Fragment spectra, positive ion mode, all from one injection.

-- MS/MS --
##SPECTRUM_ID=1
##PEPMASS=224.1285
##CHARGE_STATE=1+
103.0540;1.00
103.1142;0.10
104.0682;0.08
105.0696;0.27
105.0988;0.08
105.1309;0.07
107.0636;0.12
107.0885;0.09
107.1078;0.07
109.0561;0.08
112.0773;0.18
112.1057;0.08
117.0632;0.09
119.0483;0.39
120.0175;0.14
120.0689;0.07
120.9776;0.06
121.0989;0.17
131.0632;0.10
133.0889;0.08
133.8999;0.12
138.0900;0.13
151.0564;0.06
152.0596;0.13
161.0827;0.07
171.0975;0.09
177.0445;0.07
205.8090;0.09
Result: The ion is C12H18NO3+. Confidence 0.96. RT = 1647 s.
Peak assignments: m/z 103.0540 C8H7+ | m/z 105.0696 C8H9+ | m/z 119.0483 C8H7O+

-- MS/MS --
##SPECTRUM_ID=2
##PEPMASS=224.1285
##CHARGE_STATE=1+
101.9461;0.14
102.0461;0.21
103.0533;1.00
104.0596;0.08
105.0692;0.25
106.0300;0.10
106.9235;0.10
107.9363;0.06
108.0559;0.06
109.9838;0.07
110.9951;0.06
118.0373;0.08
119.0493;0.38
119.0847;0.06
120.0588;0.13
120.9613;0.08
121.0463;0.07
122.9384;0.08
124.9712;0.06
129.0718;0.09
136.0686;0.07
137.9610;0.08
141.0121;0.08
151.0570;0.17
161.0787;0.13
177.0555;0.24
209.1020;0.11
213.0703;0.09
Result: The ion is C12H18NO3+. Confidence 0.93. RT = 673 s.
Peak assignments: m/z 102.0461 C8H6+• | m/z 103.0533 C8H7+ | m/z 105.0692 C8H9+ | m/z 119.0493 C8H7O+ | m/z 119.0847 C9H11+

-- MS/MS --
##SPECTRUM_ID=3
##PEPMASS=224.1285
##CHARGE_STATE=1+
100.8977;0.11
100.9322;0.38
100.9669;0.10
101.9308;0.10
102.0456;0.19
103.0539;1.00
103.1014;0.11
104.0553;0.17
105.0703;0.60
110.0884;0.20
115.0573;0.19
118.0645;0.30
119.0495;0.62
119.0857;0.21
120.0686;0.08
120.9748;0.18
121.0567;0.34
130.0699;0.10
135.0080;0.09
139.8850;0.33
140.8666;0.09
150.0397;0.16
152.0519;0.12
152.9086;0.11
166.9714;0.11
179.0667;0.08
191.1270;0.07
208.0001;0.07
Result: The ion is C12H18NO3+. Confidence 0.97. RT = 232 s.
Peak assignments: m/z 102.0456 C8H6+• | m/z 103.0539 C8H7+ | m/z 105.0703 C8H9+ | m/z 118.0645 C8H8N+ | m/z 119.0495 C8H7O+ | m/z 119.0857 C9H11+

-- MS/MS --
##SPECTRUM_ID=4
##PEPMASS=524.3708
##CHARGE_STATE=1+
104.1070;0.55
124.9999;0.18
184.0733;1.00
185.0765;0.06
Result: lysophosphatidylcholine; LPC 18:0; C26H54NO7P; [M+H]+. RT = 2099 s.
Peak assignments: m/z 104.1070 C5H14NO+ | m/z 124.9999 C2H6O4P+ | m/z 184.0733 C5H15NO4P+

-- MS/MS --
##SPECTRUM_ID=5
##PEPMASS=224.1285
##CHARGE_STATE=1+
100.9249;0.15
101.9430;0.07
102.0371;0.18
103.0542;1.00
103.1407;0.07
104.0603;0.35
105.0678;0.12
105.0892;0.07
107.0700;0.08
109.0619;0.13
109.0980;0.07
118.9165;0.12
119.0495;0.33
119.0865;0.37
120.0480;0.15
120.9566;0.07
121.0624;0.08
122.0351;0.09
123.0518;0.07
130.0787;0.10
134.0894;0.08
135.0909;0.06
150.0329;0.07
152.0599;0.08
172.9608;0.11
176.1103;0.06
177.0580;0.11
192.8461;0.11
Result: The ion is C12H18NO3+. Confidence 0.93. RT = 1837 s.
Peak assignments: m/z 103.0542 C8H7+ | m/z 107.0700 C4H11O3+ | m/z 119.0495 C8H7O+ | m/z 119.0865 C9H11+ | m/z 130.0787 C10H10+•

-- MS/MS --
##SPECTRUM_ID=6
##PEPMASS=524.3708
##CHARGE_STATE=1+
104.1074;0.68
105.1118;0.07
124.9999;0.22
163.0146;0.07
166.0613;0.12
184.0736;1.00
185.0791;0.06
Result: [M+H]+ of LPC 18:0, C26H54NO7P (rule-based lipid annotation). RT = 2135 s.
Peak assignments: m/z 104.1074 C5H14NO+ | m/z 124.9999 C2H6O4P+ | m/z 163.0146 C5H8O4P+ | m/z 184.0736 C5H15NO4P+

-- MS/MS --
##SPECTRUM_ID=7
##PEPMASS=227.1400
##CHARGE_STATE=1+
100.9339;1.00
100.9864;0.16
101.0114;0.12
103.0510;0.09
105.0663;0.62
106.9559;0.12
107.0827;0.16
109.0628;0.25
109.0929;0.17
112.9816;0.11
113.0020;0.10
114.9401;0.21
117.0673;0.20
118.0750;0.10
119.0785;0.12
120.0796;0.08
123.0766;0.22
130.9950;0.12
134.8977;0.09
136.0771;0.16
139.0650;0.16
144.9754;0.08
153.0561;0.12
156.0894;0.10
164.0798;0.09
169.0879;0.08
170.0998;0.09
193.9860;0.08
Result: No confident match or formula. RT = 251 s

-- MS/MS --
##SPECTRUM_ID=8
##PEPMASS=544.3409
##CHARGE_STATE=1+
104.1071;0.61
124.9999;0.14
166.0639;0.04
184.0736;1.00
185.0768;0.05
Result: lysophosphatidylcholine; LPC 20:4; C28H50NO7P; [M+H]+. RT = 2201 s.
Peak assignments: m/z 104.1071 C5H14NO+ | m/z 124.9999 C2H6O4P+ | m/z 166.0639 C5H13NO3P+ | m/z 184.0736 C5H15NO4P+

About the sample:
Listed for the study as a whole: rat, mouse
Mass spectrometer: 6530 QTOF/MS
Preparation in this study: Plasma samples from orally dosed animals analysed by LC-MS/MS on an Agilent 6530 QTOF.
Time: 2 h
Material: plasma
Dataset: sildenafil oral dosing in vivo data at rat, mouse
Tags: sildenafil, in vivo, oral dosing, rat, mouse
